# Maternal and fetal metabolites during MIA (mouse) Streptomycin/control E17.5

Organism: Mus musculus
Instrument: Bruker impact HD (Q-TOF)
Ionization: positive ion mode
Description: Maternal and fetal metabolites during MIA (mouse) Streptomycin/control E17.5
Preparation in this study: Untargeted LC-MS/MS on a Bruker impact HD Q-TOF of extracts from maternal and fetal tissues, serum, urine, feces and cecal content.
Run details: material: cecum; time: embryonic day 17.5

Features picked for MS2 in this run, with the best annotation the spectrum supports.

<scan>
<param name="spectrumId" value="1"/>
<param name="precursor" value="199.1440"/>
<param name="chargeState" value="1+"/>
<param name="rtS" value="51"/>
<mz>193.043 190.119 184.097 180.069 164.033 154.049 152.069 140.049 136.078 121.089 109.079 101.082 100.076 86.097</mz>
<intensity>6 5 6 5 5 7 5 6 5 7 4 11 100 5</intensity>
<ion>"" "" "" "" "" "" "" "" "" "" "" "" "C5H10NO+" "C5H12N+"</ion>
</scan>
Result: Ion formula C10H19N2O2+; adduct and structure open. Confidence 0.94.

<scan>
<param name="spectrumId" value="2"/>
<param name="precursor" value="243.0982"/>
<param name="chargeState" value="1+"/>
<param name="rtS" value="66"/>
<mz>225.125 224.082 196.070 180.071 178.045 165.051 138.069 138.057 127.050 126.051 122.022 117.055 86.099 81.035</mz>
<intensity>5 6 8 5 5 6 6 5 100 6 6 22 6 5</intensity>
<ion>"" "" "" "" "" "C4H9N2O5+" "" "" "C5H7N2O2+" "" "" "C5H9O3+" "" ""</ion>
</scan>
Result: C10H15N2O5+; most likely C10H14N2O5 as [M+H]+. No structure assigned. Confidence 0.90.
Candidates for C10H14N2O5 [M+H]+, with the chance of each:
- Thymidine, Cc1cn(C2CC(O)C(CO)O2)c(=O)[nH]c1=O, p=11%
- Cc1cn(C2OCC(O)C2CO)c(=O)nc1O, p=4%
- something else, p=85%

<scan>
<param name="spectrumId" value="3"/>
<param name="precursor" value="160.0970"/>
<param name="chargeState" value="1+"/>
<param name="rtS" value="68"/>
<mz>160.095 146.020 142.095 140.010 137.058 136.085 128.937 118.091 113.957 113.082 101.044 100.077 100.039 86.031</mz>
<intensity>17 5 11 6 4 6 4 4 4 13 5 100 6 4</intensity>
<ion>"" "" "" "" "" "" "" "" "" "" "" "C5H10NO+" "C4H6NO2+" ""</ion>
</scan>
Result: C7H14NO3+; most likely C7H13NO3 as [M+H]+. No structure assigned. Confidence 0.92.
Candidates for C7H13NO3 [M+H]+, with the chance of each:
- C2:0 N-Acyl 5-aminovaleric acid, CC(=O)NCCCCC(=O)O, p=22%
- (1-hydroxypiperidin-2-yl) acetate, CC(=O)OC1CCCCN1O, p=4%
- something else, p=74%

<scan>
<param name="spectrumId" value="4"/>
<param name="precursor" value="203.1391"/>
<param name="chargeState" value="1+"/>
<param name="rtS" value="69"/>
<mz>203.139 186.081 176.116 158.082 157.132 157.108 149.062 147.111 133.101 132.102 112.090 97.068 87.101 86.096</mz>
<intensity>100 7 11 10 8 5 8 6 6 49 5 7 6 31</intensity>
<ion>"precursor" "" "" "C7H12NO3+" "" "" "" "" "" "C6H14NO2+" "" "" "" "C5H12N+"</ion>
</scan>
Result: C9H19N2O3+; most likely C9H18N2O3 as [M+H]+. No structure assigned. Confidence 0.98.
Candidates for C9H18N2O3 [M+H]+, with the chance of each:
- Ala-Ile, CCC(C)C(NC(=O)C(C)N)C(=O)O, p=16%
- Ala-Leu, CC(C)CC(NC(=O)C(C)N)C(=O)O, p=13%
- H-Beta-Ala-Leu-OH, CC(C)CC(NC(=O)CCN)C(=O)O, p=9%
- something else, p=62%

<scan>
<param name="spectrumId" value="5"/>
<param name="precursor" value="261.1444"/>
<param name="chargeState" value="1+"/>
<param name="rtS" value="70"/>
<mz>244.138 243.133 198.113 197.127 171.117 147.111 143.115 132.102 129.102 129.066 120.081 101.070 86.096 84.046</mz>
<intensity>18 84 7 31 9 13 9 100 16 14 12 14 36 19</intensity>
<ion>"" "C11H19N2O4+" "C10H16NO3+" "C10H17N2O2+" "" "" "" "C6H14NO2+" "C6H13N2O+" "C5H9N2O2+" "C8H10N+" "C4H9N2O+" "C5H12N+" ""</ion>
</scan>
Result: C11H21N2O5+; most likely C11H20N2O5 as [M+H]+. No structure assigned. Class: Carboxylic acids and derivatives. Confidence 0.95.
Candidates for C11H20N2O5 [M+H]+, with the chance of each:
- Glu-Leu, CC(C)CC(NC(=O)C(N)CCC(=O)O)C(=O)O, p=8%
- glutamylisoleucine, CCC(C)C(NC(=O)C(N)CCC(=O)O)C(=O)O, p=6%
- something else, p=86%
